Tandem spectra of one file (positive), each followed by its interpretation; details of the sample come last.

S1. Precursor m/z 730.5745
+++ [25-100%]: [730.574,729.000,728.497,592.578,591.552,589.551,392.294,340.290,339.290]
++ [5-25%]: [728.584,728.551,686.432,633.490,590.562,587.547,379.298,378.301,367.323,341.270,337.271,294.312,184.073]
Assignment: The ion is C41H81NO7P+. Likely class: Glycerophospholipids. Confidence 0.98. Elutes at 734 s.
Peaks: 184.073: C5H15NO4P+; 337.271: C21H37O3+; 339.290: C21H39O3+; 378.301: C23H40NO3+; 589.551: C39H73O3+ loss of C2H8NO4P; 590.562: C35H77NO3P+ loss of C6H4O4; 730.574: C41H81NO7P+ precursor

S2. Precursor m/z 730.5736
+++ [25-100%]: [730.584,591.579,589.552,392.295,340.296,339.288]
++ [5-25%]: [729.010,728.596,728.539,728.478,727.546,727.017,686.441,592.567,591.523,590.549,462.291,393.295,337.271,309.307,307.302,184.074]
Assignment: The ion is C41H81NO7P+. Likely class: Glycerophospholipids. Confidence 0.95. Elutes at 741 s.
Peaks: 337.271: C21H37O3+; 339.288: C21H39O3+; 589.552: C39H73O3+ loss of C2H8NO4P; 590.549: C38H72NO3+ loss of C3H9O4P; 592.567: C38H74NO3+ loss of C3H7O4P

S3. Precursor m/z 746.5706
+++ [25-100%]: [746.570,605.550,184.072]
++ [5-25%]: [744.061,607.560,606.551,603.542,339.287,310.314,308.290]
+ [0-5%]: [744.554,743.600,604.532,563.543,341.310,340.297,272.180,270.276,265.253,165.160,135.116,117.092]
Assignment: The ion is C41H81NO8P+. Likely class: Glycerophospholipids. Confidence 0.99. Elutes at 743 s.
Peaks: 184.072: C5H15NO4P+; 339.287: C21H39O3+; 604.532: C38H70NO4+ loss of C3H11O4P; 605.550: C39H73O4+ loss of C2H8NO4P; 746.570: C41H81NO8P+ precursor

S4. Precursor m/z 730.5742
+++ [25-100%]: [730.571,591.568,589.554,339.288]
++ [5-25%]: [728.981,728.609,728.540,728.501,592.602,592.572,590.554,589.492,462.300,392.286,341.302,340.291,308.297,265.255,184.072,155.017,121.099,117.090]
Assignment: The ion is C41H81NO7P+. Likely class: Glycerophospholipids. Confidence 0.98. Elutes at 744 s.
Peaks: 117.090: C6H13O2+; 184.072: C5H15NO4P+; 339.288: C21H39O3+; 341.302: C21H41O3+; 462.300: C23H45NO6P+; 589.492: C34H70O5P+ loss of C7H11NO2; 589.554: C39H73O3+ loss of C2H8NO4P; 591.568: C39H75O3+ loss of C2H6NO4P; 592.602: C39H78NO2+ loss of C2H3O5P; 730.571: C41H81NO7P+ precursor

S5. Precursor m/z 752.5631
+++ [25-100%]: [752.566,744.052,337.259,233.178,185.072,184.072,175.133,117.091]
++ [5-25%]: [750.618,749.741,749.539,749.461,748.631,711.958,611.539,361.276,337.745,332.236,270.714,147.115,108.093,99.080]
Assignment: Unknown. Elutes at 746 s.

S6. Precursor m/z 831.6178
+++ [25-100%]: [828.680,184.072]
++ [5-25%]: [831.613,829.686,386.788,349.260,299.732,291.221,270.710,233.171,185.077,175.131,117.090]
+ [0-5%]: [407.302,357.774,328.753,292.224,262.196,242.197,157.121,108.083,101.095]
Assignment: Unassigned. Elutes at 753 s.

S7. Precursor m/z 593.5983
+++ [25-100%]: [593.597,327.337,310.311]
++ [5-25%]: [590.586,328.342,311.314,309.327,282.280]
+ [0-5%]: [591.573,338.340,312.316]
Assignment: C38H77N2O2+; most likely C38H76N2O2 as [M+H]+. No structure assigned. Likely class: Fatty Acyls. Confidence 0.98. Elutes at 757 s.
Ranked candidates for C38H76N2O2 [M+H]+: CCCCCCCCCCCCCCCCCC(=O)NCCNC(=O)CCCCCCCCCCCCCCCCC, p=0.50; not listed, p=0.50
Peaks: 282.280: C18H36NO+; 309.327: C20H41N2+; 310.311: C20H40NO+; 327.337: C20H43N2O+; 593.597: C38H77N2O2+ precursor

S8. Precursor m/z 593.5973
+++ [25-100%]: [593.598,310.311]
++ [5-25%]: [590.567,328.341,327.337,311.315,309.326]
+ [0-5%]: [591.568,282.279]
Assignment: C38H77N2O2+; most likely C38H76N2O2 as [M+H]+. No structure assigned. Likely class: Fatty Acyls. Confidence 0.99. Elutes at 758 s.
Ranked candidates for C38H76N2O2 [M+H]+: CCCCCCCCCCCCCCCCCC(=O)NCCNC(=O)CCCCCCCCCCCCCCCCC, p=0.51; not listed, p=0.49
Peaks: 282.279: C18H36NO+; 309.326: C20H41N2+; 310.311: C20H40NO+; 327.337: C20H43N2O+; 593.598: C38H77N2O2+ precursor

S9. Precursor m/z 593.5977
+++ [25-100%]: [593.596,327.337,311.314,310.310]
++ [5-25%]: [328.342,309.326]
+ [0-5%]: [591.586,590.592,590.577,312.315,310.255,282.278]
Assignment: C38H77N2O2+; most likely C38H76N2O2 as [M+H]+. No structure assigned. Likely class: Fatty Acyls. Confidence 0.99. Elutes at 759 s.
Ranked candidates for C38H76N2O2 [M+H]+: CCCCCCCCCCCCCCCCCC(=O)NCCNC(=O)CCCCCCCCCCCCCCCCC, p=0.50; not listed, p=0.50
Peaks: 282.278: C18H36NO+; 309.326: C20H41N2+; 310.310: C20H40NO+; 327.337: C20H43N2O+; 593.596: C38H77N2O2+ precursor

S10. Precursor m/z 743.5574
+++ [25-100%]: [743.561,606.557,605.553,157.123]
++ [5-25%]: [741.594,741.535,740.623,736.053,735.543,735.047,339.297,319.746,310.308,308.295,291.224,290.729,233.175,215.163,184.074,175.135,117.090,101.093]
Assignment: No confident match or formula. Elutes at 763 s.

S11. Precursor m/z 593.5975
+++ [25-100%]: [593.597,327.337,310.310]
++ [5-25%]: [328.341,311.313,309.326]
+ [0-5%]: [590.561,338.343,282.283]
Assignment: C38H77N2O2+; most likely C38H76N2O2 as [M+H]+. No structure assigned. Likely class: Fatty Acyls. Confidence 0.99. Elutes at 764 s.
Ranked candidates for C38H76N2O2 [M+H]+: CCCCCCCCCCCCCCCCCC(=O)NCCNC(=O)CCCCCCCCCCCCCCCCC, p=0.51; not listed, p=0.49
Peaks: 309.326: C20H41N2+; 310.310: C20H40NO+; 327.337: C20H43N2O+; 593.597: C38H77N2O2+ precursor

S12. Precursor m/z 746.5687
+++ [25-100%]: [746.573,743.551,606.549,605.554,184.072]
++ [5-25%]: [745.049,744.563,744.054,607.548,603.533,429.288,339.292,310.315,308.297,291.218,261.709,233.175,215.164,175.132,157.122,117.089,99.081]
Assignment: The ion is C41H81NO8P+. Likely class: Glycerophospholipids. Confidence 0.98. Elutes at 772 s.
Peaks: 99.081: C6H11O+; 157.122: C9H17O2+; 175.132: C9H19O3+; 184.072: C5H15NO4P+; 215.164: C12H23O3+; 233.175: C12H25O4+; 603.533: C39H71O4+ loss of C2H10NO4P; 605.554: C39H73O4+ loss of C2H8NO4P; 746.573: C41H81NO8P+ precursor

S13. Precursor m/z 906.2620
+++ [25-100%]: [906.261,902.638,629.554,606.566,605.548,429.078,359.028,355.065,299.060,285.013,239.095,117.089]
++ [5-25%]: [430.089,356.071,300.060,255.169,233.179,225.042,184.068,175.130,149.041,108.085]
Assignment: Unassigned. Elutes at 773 s.

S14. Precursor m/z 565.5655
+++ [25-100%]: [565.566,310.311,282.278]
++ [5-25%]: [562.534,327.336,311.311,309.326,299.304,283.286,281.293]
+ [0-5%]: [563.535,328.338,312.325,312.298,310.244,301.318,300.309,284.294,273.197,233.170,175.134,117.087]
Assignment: C36H73N2O2+; most likely C36H72N2O2 as [M+H]+. No structure assigned. Confidence 0.97. Elutes at 793 s.
Ranked candidates for C36H72N2O2 [M+H]+: N-[2-(hexadecanoylamino)ethyl]octadecanamide, CCCCCCCCCCCCCCCCCC(=O)NCCNC(=O)CCCCCCCCCCCCCCC, p=0.52; not listed, p=0.48
Peaks: 281.293: C18H37N2+; 282.278: C18H36NO+; 299.304: C18H39N2O+; 309.326: C20H41N2+; 310.311: C20H40NO+; 312.325: C20H42NO+; 327.336: C20H43N2O+; 565.566: C36H73N2O2+ precursor

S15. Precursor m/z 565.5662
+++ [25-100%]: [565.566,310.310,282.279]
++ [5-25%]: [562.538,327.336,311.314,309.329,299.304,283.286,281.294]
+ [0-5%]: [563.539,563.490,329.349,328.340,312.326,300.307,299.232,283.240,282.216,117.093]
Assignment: C36H73N2O2+; most likely C36H72N2O2 as [M+H]+. No structure assigned. Confidence 0.97. Elutes at 794 s.
Ranked candidates for C36H72N2O2 [M+H]+: N-[2-(hexadecanoylamino)ethyl]octadecanamide, CCCCCCCCCCCCCCCCCC(=O)NCCNC(=O)CCCCCCCCCCCCCCC, p=0.53; not listed, p=0.47
Peaks: 281.294: C18H37N2+; 282.279: C18H36NO+; 299.304: C18H39N2O+; 310.310: C20H40NO+; 312.326: C20H42NO+; 327.336: C20H43N2O+; 565.566: C36H73N2O2+ precursor

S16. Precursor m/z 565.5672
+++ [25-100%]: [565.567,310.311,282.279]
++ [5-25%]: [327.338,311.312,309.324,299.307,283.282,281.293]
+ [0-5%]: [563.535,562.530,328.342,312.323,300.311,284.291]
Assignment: C36H73N2O2+; most likely C36H72N2O2 as [M+H]+. No structure assigned. Likely class: Fatty Acyls. Confidence 0.99. Elutes at 795 s.
Ranked candidates for C36H72N2O2 [M+H]+: N-[2-(hexadecanoylamino)ethyl]octadecanamide, CCCCCCCCCCCCCCCCCC(=O)NCCNC(=O)CCCCCCCCCCCCCCC, p=0.54; not listed, p=0.46
Peaks: 281.293: C18H37N2+; 282.279: C18H36NO+; 299.307: C18H39N2O+; 309.324: C20H41N2+; 310.311: C20H40NO+; 312.323: C20H42NO+; 327.338: C20H43N2O+; 565.567: C36H73N2O2+ precursor

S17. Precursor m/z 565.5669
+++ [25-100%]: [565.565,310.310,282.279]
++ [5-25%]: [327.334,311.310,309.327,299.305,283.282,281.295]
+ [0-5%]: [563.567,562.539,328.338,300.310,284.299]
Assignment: C36H73N2O2+; most likely C36H72N2O2 as [M+H]+. No structure assigned. Likely class: Fatty Acyls. Confidence 0.99. Elutes at 796 s.
Ranked candidates for C36H72N2O2 [M+H]+: N-[2-(hexadecanoylamino)ethyl]octadecanamide, CCCCCCCCCCCCCCCCCC(=O)NCCNC(=O)CCCCCCCCCCCCCCC, p=0.54; not listed, p=0.46
Peaks: 281.295: C18H37N2+; 282.279: C18H36NO+; 299.305: C18H39N2O+; 309.327: C20H41N2+; 310.310: C20H40NO+; 327.334: C20H43N2O+; 565.565: C36H73N2O2+ precursor

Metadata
Species: Homo sapiens
Mass spectrometer: maXis
Study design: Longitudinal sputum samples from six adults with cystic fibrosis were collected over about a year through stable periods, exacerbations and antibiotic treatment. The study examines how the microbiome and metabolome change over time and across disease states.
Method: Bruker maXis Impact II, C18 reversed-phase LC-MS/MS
Clinical group: cystic fibrosis
Material: sputum
Extract: ethyl acetate and methanol
Title: Longitudinal CF Sputum Samples
